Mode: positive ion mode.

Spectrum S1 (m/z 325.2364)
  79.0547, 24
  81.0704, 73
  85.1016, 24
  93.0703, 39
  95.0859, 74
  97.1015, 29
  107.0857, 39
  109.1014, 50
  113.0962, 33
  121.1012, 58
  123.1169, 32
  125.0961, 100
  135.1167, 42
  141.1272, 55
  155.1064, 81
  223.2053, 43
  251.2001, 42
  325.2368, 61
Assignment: The ion is C19H33O4+. It comes off at 4.9 min.
Assigned peaks: 79.0547 = C6H7+ | 81.0704 = C6H9+ | 85.1016 = C6H13+ | 93.0703 = C7H9+ | 95.0859 = C7H11+ | 97.1015 = C7H13+ | 107.0857 = C8H11+ | 109.1014 = C8H13+ | 113.0962 = C7H13O+ | 123.1169 = C9H15+ | 125.0961 = C8H13O+ | 135.1167 = C10H15+ | 141.1272 = C9H17O+ | 155.1064 = C9H15O2+ | 223.2053 = C15H27O+ | 251.2001 = C16H27O2+ | 325.2368 = precursor

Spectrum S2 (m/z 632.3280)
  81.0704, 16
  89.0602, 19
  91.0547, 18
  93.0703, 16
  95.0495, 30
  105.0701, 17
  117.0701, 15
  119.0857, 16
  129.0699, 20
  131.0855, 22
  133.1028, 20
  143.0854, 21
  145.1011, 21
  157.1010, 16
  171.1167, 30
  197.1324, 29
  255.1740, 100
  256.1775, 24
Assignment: Ion C30H50NO13+, likely [M+NH4]+ of C30H46O13; structure open. It comes off at 4.8 min.
Assigned peaks: 81.0704 = C6H9+ | 89.0602 = C4H9O2+ | 91.0547 = C7H7+ | 93.0703 = C7H9+ | 95.0495 = C6H7O+ | 105.0701 = C8H9+ | 117.0701 = C9H9+ | 119.0857 = C9H11+ | 129.0699 = C10H9+ | 131.0855 = C10H11+ | 143.0854 = C11H11+ | 145.1011 = C11H13+ | 157.1010 = C12H13+ | 171.1167 = C13H15+ | 197.1324 = C15H17+ | 255.1740 = C18H23O+

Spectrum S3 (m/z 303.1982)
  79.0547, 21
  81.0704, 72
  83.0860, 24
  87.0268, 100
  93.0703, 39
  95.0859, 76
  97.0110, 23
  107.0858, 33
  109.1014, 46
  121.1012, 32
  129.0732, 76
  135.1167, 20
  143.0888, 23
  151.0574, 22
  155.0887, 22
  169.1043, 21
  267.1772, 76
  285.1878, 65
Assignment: Formula only (level 4): ion C16H31O3S+; adduct uncertain. It comes off at 4.8 min.
Assigned peaks: 79.0547 = C6H7+ | 81.0704 = C6H9+ | 83.0860 = C6H11+ | 87.0268 = C4H7S+ | 93.0703 = C7H9+ | 95.0859 = C7H11+ | 97.0110 = C5H5S+ | 107.0858 = C8H11+ | 109.1014 = C8H13+ | 129.0732 = C7H13S+ | 135.1167 = C10H15+ | 143.0888 = C8H15S+ | 151.0574 = C9H11S+ | 155.0887 = C9H15S+ | 169.1043 = C10H17S+ | 267.1772 = C16H27OS+ | 285.1878 = C16H29O2S+

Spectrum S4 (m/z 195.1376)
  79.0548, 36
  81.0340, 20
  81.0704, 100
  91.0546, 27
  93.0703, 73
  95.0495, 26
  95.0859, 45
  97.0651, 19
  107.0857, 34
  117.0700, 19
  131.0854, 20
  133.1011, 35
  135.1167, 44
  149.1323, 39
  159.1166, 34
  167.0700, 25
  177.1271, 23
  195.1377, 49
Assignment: The ion is C12H19O2+. It comes off at 4.9 min.
Assigned peaks: 79.0548 = C6H7+ | 81.0340 = C5H5O+ | 81.0704 = C6H9+ | 91.0546 = C7H7+ | 93.0703 = C7H9+ | 95.0495 = C6H7O+ | 95.0859 = C7H11+ | 97.0651 = C6H9O+ | 107.0857 = C8H11+ | 117.0700 = C9H9+ | 131.0854 = C10H11+ | 135.1167 = C10H15+ | 149.1323 = C11H17+ | 159.1166 = C12H15+ | 177.1271 = C12H17O+ | 195.1377 = precursor

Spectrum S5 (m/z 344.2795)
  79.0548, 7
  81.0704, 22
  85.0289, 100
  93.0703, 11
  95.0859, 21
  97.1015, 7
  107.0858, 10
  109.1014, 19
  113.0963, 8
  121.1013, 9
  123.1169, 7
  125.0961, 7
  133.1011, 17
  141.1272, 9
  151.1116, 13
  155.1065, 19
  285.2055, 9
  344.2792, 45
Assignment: The ion is C19H38NO4+. Class: Fatty Acyls. It comes off at 4.9 min.
Assigned peaks: 79.0548 = C6H7+ | 81.0704 = C6H9+ | 85.0289 = C4H5O2+ | 93.0703 = C7H9+ | 95.0859 = C7H11+ | 97.1015 = C7H13+ | 107.0858 = C8H11+ | 109.1014 = C8H13+ | 113.0963 = C7H13O+ | 123.1169 = C9H15+ | 125.0961 = C8H13O+ | 141.1272 = C9H17O+ | 151.1116 = C10H15O+ | 155.1065 = C9H15O2+ | 285.2055 = C16H29O4+ | 344.2792 = precursor

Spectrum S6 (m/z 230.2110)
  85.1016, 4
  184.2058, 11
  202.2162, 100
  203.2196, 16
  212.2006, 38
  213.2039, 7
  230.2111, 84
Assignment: Ion C13H28NO2+, likely [M+H]+ of C13H27NO2; structure open. It comes off at 4.8 min.
Assigned peaks: 184.2058 = C12H26N+ | 202.2162 = C12H28NO+ | 212.2006 = C13H26NO+ | 230.2111 = precursor

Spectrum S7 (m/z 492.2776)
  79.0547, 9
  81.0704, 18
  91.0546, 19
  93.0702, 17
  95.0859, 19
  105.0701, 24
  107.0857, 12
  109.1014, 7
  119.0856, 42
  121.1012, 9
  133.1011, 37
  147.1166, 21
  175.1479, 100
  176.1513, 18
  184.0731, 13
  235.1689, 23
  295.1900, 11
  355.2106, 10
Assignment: Ion C23H42NO10+, likely [M+NH4]+ of C23H38O10; structure open. It comes off at 4.9 min.
Assigned peaks: 79.0547 = C6H7+ | 81.0704 = C6H9+ | 91.0546 = C7H7+ | 93.0702 = C7H9+ | 95.0859 = C7H11+ | 105.0701 = C8H9+ | 107.0857 = C8H11+ | 109.1014 = C8H13+ | 119.0856 = C9H11+ | 147.1166 = C11H15+ | 175.1479 = C13H19+ | 184.0731 = C9H12O4+• | 235.1689 = C15H23O2+ | 295.1900 = C17H27O4+ | 355.2106 = C19H31O6+

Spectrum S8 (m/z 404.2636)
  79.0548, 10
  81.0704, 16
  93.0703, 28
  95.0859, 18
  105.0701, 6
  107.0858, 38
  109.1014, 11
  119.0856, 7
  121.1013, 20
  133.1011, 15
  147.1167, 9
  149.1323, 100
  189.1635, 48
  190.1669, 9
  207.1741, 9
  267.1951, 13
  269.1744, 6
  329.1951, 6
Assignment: Ion C20H38NO7+, likely [M+NH4]+ of C20H34O7; structure open. It comes off at 4.8 min.
Assigned peaks: 79.0548 = C6H7+ | 81.0704 = C6H9+ | 93.0703 = C7H9+ | 95.0859 = C7H11+ | 105.0701 = C8H9+ | 107.0858 = C8H11+ | 109.1014 = C8H13+ | 119.0856 = C9H11+ | 147.1167 = C11H15+ | 149.1323 = C11H17+ | 189.1635 = C14H21+ | 207.1741 = C14H23O+ | 267.1951 = C16H27O3+ | 269.1744 = C15H25O4+ | 329.1951 = C17H29O6+

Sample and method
Organism or sample type: Homo sapiens
Acquired on: Q Exactive
Preparation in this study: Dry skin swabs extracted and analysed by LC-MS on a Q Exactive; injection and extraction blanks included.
Sample: clinical group: post rupture; material: skin swab, left hip (dry swab); time: 12 days since placement
Data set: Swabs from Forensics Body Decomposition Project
Keywords: Corpse, Swab, Decomposition
